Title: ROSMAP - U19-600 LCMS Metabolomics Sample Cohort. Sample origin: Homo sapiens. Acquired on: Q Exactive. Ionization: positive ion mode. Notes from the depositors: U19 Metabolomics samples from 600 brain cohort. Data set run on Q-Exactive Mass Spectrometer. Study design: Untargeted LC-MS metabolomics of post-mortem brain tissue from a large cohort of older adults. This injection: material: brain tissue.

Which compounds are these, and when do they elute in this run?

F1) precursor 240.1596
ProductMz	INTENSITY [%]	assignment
57.0707	3
59.0499	10	C3H7O+
60.0452	5	C2H6NO+
69.0342	4
69.0706	13	C5H9+
81.0705	5	C6H9+
86.0606	17	C4H8NO+
87.0447	5	C4H7O2+
91.8867	4
95.0860	5	C7H11+
97.1018	5	C7H13+
100.1125	7	C6H14N+
105.0339	13	C7H5O+
106.0373	7
109.1016	5	C8H13+
111.1172	8	C8H15+
121.1014	6	C9H13+
123.0807	5	C8H11O+
131.9742	5
137.0961	6	C9H13O+
154.1227	28	C9H16NO+ loss of C4H6O2
159.9693	8
163.0755	9	C10H11O2+ loss of C3H11NO
164.0788	6
166.0865	10	C9H12NO2+ loss of C4H10O
166.1226	5	C10H16NO+ loss of C3H6O2
177.9798	3
194.1541	23	C12H20NO+ loss of CH2O2
195.1571	3
198.2210	4
222.1489	100	C13H20NO2+ loss of H2O
223.1522	21
240.1595	33	C13H22NO3+ (precursor)
C13H22NO3+; most likely C13H21NO3 as [M+H]+. No structure assigned. RT = 4.0 min

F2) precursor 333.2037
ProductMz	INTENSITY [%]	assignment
57.0707	21	C4H9+
67.0549	16	C5H7+
69.0706	19	C5H9+
71.0862	14	C5H11+
79.9005	10
81.0704	43	C6H9+
83.0862	15	C6H11+
90.9773	16
95.0860	52	C7H11+
96.8924	11
97.1016	20	C7H13+
101.0601	11	C5H9O2+
109.0652	10	C7H9O+
109.1016	30	C8H13+
111.0807	18	C7H11O+
127.1119	14	C8H15O+
128.9536	18
141.1272	13	C9H17O+
167.1428	10	C11H19O+
173.1173	15	C9H17O3+
183.1744	12	C12H23O+
194.1147	28
217.2664	13
234.1464	46
261.2219	18
279.2322	20
280.2348	17
333.2040	100	C18H30NaO4+ (precursor)
Ion formula C18H30NaO4+; adduct and structure open. This ion alone may not settle the call. RT = 4.5 min

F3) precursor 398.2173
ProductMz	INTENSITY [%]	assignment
64.8870	5
71.0000	7
71.0862	14	C5H11+
80.9484	10
95.0864	7	C7H11+
100.9524	8
101.0602	12	C5H9O2+
105.0338	52	C7H5O+
111.0446	7	C6H7O2+
121.1015	7	C9H13+
129.0549	12	C6H9O3+
140.8900	6
141.8264	6
149.0598	100	C9H9O2+
150.0633	8
215.1279	53	C11H19O4+
216.1312	8
226.1054	7
253.0357	7
352.2880	8
380.3128	7
C20H32NO7+; most likely C20H28O7 as [M+NH4]+. No structure assigned. RT = 4.7 min.
Structure candidates for C20H28O7 [M+NH4]+, most likely first: O=C(O)CCCCCCCC(=O)OCCOCCOC(=O)c1ccccc1 (in silico) 0.14; something else 0.86

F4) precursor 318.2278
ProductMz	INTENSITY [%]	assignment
57.0343	20	C3H5O+
67.0550	14	C5H7+
69.0706	30	C5H9+
71.0498	9	C4H7O+
79.0549	26	C6H7+
81.0704	35	C6H9+
83.0862	14	C6H11+
93.0704	36	C7H9+
95.0861	26	C7H11+
97.0654	23	C6H9O+
101.0602	13	C5H9O2+
105.0703	10	C8H9+
107.0859	43	C8H11+
109.1015	13	C8H13+
119.0858	18	C9H11+
121.1014	74	C9H13+
123.0807	13	C8H11O+
125.0598	13	C7H9O2+
127.0756	11	C7H11O2+
131.0859	23	C10H11+
133.1012	16	C10H13+
135.0806	13	C9H11O+
137.0961	9	C9H13O+
139.1119	33	C9H15O+
143.0703	24	C7H11O3+
145.1012	22	C11H13+
149.0961	39	C10H13O+
159.1170	10	C12H15+
163.1118	13	C11H15O+
167.1067	100	C10H15O2+
168.1102	10
185.1172	23	C10H17O3+
229.1591	14	C16H21O+ loss of H11NO4
241.1431	10
247.1690	51
248.1727	15
C16H32NO5+; most likely C16H28O5 as [M+NH4]+. No structure assigned. RT = 3.2 min

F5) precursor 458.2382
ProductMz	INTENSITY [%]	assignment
59.0499	32	C3H7O+
89.0603	7	C4H9O2+
105.0339	25	C7H5O+
115.0393	10	C5H7O3+
115.8672	3
117.0913	12	C6H13O2+
123.0809	4
149.0598	100	C9H9O2+
150.0630	12
159.0654	8	C7H11O4+
163.0755	54	C10H11O2+
164.0787	7
173.0810	22	C8H13O4+
184.1873	4
193.0860	8	C11H13O3+
251.0201	3
253.8367	4
261.1330	6
418.1912	4
431.1938	4
445.1941	4
C22H36NO9+; most likely C22H32O9 as [M+NH4]+. No structure assigned. Likely class: Benzene and substituted derivatives. RT = 4.4 min

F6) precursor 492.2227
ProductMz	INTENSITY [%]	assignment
57.0344	6	C3H5O+
59.0499	18	C3H7O+
89.0603	23	C4H9O2+
90.9771	13
105.0340	33	C7H5O+
105.0701	6	C8H9+
115.1008	6
117.0913	11	C6H13O2+
149.0234	48	C8H5O3+
149.0597	62	C9H9O2+
150.0629	10
162.2002	6
163.0754	100	C10H11O2+
164.1385	6
193.0864	10	C11H13O3+
194.0889	7
220.9346	9
453.9686	8
481.7557	6
C25H34NO9+; most likely C25H30O9 as [M+NH4]+. No structure assigned. RT = 4.7 min

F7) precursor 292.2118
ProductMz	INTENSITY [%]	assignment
67.0550	7	C5H7+
69.0706	3
71.0863	8	C5H11+
79.0549	5	C6H7+
81.0706	4
83.0861	4	C6H11+
87.0447	4
93.0704	16	C7H9+
95.0497	8	C6H7O+
95.0860	13	C7H11+
97.0653	5	C6H9O+
99.0809	6	C6H11O+
111.0808	51	C7H11O+
112.0842	4
115.0393	3
121.0651	6	C8H9O+
123.0807	16	C8H11O+
137.0460	6
139.0755	100	C8H11O2+
140.0788	10
155.1068	7	C9H15O2+
157.0861	12	C8H13O3+
195.1381	7	C12H19O2+ loss of C2H11NO3
221.1537	11	C14H21O2+ loss of H9NO3
239.1638	3
C14H30NO5+; most likely C14H26O5 as [M+NH4]+. No structure assigned. RT = 3.1 min.
Structure candidates for C14H26O5 [M+NH4]+, most likely first: CCCCCC(O)C1CC(O)C(CCCC(=O)O)O1 0.15; something else 0.85

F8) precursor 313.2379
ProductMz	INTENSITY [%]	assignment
55.0550	22	C4H7+
67.0550	58	C5H7+
69.0706	31	C5H9+
71.0862	39	C5H11+
79.0548	25	C6H7+
81.0705	90	C6H9+
83.0861	47	C6H11+
91.0548	26	C7H7+
93.0704	71	C7H9+
95.0860	54	C7H11+
97.0653	26	C6H9O+
99.0809	27	C6H11O+
105.0703	27	C8H9+
107.0859	48	C8H11+
109.1015	41	C8H13+
111.0808	40	C7H11O+
119.0858	22	C9H11+
121.1014	34	C9H13+
125.0963	16	C8H13O+
133.1013	43	C10H13+
135.1169	40	C10H15+
139.1118	24	C9H15O+
147.1168	42	C11H15+
149.1326	65	C11H17+
151.1118	29	C10H15O+
159.1169	30	C12H15+
161.1326	19	C12H17+
165.1275	39	C11H17O+
173.1173	19
177.1274	18
179.1432	16	C12H19O+
195.1381	55	C12H19O2+
259.2057	19	C18H27O+ loss of 3 H2O
277.2162	100	C18H29O2+ loss of 2 H2O
278.2194	23
295.2267	36
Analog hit: FA 18:2;O3 | [M+H-H2O]+ | delta +2.0157 | +H2. That gives C18H33O4+. Likely change: two more hydrogens (a reduced form). The formula is firmer than the structure. RT = 3.9 min

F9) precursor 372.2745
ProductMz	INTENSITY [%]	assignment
67.0549	16	C5H7+
79.0548	8	C6H7+
81.0705	23	C6H9+
83.0862	5	C6H11+
90.9772	30
93.0704	14	C7H9+
95.0860	17	C7H11+
107.0859	8	C8H11+
109.1016	9	C8H13+
117.0703	4	C9H9+
119.0858	7	C9H11+
121.1015	30	C9H13+
131.0859	12	C10H11+
133.1015	9	C10H13+
135.1170	21	C10H15+
145.1013	10	C11H13+
147.1171	5	C11H15+
149.0961	9	C10H13O+
149.1326	6	C11H17+
158.9640	4
159.1170	14	C12H15+
173.1326	9	C13H17+
177.1272	6	C12H17O+
185.1327	7	C14H17+
209.1536	5	C13H21O2+
235.1696	4
273.2210	6
283.2058	10	C20H27O+ loss of H11NO4
291.2317	31
292.2356	5
301.2162	59	C20H29O2+ loss of H9NO3
302.2195	17
319.2268	100	C20H31O3+ loss of 2 H2O + NH3
320.2303	26
337.2372	35
338.2405	8
C20H38NO5+; most likely C20H34O5 as [M+NH4]+. No structure assigned. RT = 4.9 min

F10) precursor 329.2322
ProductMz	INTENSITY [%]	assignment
55.0550	16	C4H7+
57.0707	10	C4H9+
67.0550	40	C5H7+
69.0706	25	C5H9+
71.0862	50	C5H11+
79.0548	17	C6H7+
81.0705	38	C6H9+
83.0497	16	C5H7O+
83.0861	14	C6H11+
93.0704	30	C7H9+
95.0860	28	C7H11+
97.0652	11	C6H9O+
97.1017	23	C7H13+
99.0809	28	C6H11O+
107.0859	14	C8H11+
109.1015	60	C8H13+
113.0964	10	C7H13O+
121.1013	27	C9H13+
125.0963	17	C8H13O+
133.1013	12	C10H13+
135.1171	10	C10H15+
139.1118	99	C9H15O+
140.1151	10
151.1119	33	C10H15O+
155.1067	45	C9H15O2+
157.1224	100	C9H17O2+
158.1259	16
163.1118	11	C11H15O+
173.1170	40	C9H17O3+
177.1275	14	C12H17O+
275.2007	21	C18H27O2+ loss of 3 H2O
277.2166	24
293.2111	89	C18H29O3+ loss of 2 H2O
294.2148	17
295.2264	26
311.2213	20
C18H33O5+; most likely C18H32O5 as [M+H]+. No structure assigned. RT = 4.1 min

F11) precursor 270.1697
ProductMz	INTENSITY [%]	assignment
60.0816	3
69.0706	3
71.0498	4
81.0705	3
84.9604	4
86.0606	23	C4H8NO+
93.0706	6	C7H9+
95.0862	5	C7H11+
98.0606	68	C5H8NO+
99.0642	4
100.1126	4	C6H14N+
107.0858	4	C8H11+
121.1013	8	C9H13+
126.0552	25	C6H8NO2+
133.1012	4
149.0599	9
149.0964	20	C10H13O+
150.0992	3
167.1073	5	C10H15O2+
192.9110	5
206.1541	11	C13H20NO+ loss of CH2O2 + H2O
212.9106	3
220.9067	4
224.1644	11	C13H22NO2+ loss of CH2O2
229.0750	12
234.1487	13	C14H20NO2+ loss of 2 H2O
248.9011	3
252.1595	100	C14H22NO3+ loss of H2O
253.1631	14
C14H24NO4+; most likely C14H23NO4 as [M+H]+. No structure assigned. RT = 3.2 min.
Structure candidates for C14H23NO4 [M+H]+, most likely first: O=C(O)CCCCCCCC(=O)CN1CCCC1=O (in silico) 0.14; something else 0.86

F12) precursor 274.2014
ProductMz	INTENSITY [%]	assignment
67.0550	6	C5H7+
71.0863	7	C5H11+
79.0550	5	C6H7+
83.0861	4	C6H11+
91.0548	3
93.0704	27	C7H9+
95.0497	10	C6H7O+
95.0861	10	C7H11+
97.0653	6	C6H9O+
99.0810	5	C6H11O+
111.0808	59	C7H11O+
112.0842	6
119.0858	3
121.0651	7	C8H9O+
123.0808	7	C8H11O+
137.0963	5	C9H13O+
139.0755	100	C8H11O2+
140.0788	8
155.1067	8	C9H15O2+
157.0861	9	C8H13O3+
195.1381	11	C12H19O2+ loss of C2H9NO2
203.1435	4	C14H19O+ loss of H9NO3
221.1536	7	C14H21O2+ loss of 2 H2O + NH3
C14H28NO4+; most likely C14H24O4 as [M+NH4]+. No structure assigned. RT = 3.5 min

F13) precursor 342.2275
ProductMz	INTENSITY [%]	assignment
67.0549	5	C5H7+
69.0705	5	C5H9+
81.0706	6	C6H9+
83.0861	5	C6H11+
95.0860	8	C7H11+
99.0809	4	C6H11O+
105.0338	7	C7H5O+
107.0860	4	C8H11+
109.0651	7	C7H9O+
109.1015	10	C8H13+
119.0857	7	C9H11+
123.0807	5	C8H11O+
125.0963	4	C8H13O+
133.1010	4	C10H13+
137.0962	9	C9H13O+
145.1014	4	C11H13+
147.1168	5	C11H15+
152.1070	8	C9H14NO+
155.1068	4	C9H15O2+
163.0754	5	C10H11O2+
170.1176	21	C9H16NO2+
172.1331	10	C9H18NO2+
191.1068	4
211.1481	4
240.2321	100	C15H30NO+
241.2354	8
253.1583	5
261.1848	4
271.1684	15
280.2262	4
289.1796	29
290.1838	5
291.1946	5
298.2376	10
307.1906	6	C18H27O4+ loss of H2O + NH3
342.2273	22	C18H32NO5+ (precursor)
Ion formula C18H32NO5+; adduct and structure open. RT = 4.2 min

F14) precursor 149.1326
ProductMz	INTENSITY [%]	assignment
55.0550	3	C4H7+ loss of C7H10
67.0550	22	C5H7+ loss of C6H10
69.0706	7	C5H9+ loss of C6H8
79.0549	16	C6H7+ loss of C5H10
81.0705	54	C6H9+ loss of C5H8
82.0143	4
82.0739	3
83.0861	3	C6H11+ loss of C5H6
86.9933	4
91.0548	4	C7H7+ loss of C4H10
93.0704	40	C7H9+ loss of C4H8
94.0737	4
95.0496	3
95.0860	5	C7H11+ loss of C4H6
100.0248	15
105.0037	6
105.0339	7
105.0703	2
107.0859	37	C8H11+ loss of C3H6
108.0892	3
110.0090	5
118.0353	3
121.1014	15	C9H13+ loss of C2H4
122.1047	2
128.0194	32
146.0297	2
149.1326	100	C11H17+ (precursor)
Ion formula C11H17+; adduct and structure open. RT = 3.9 min
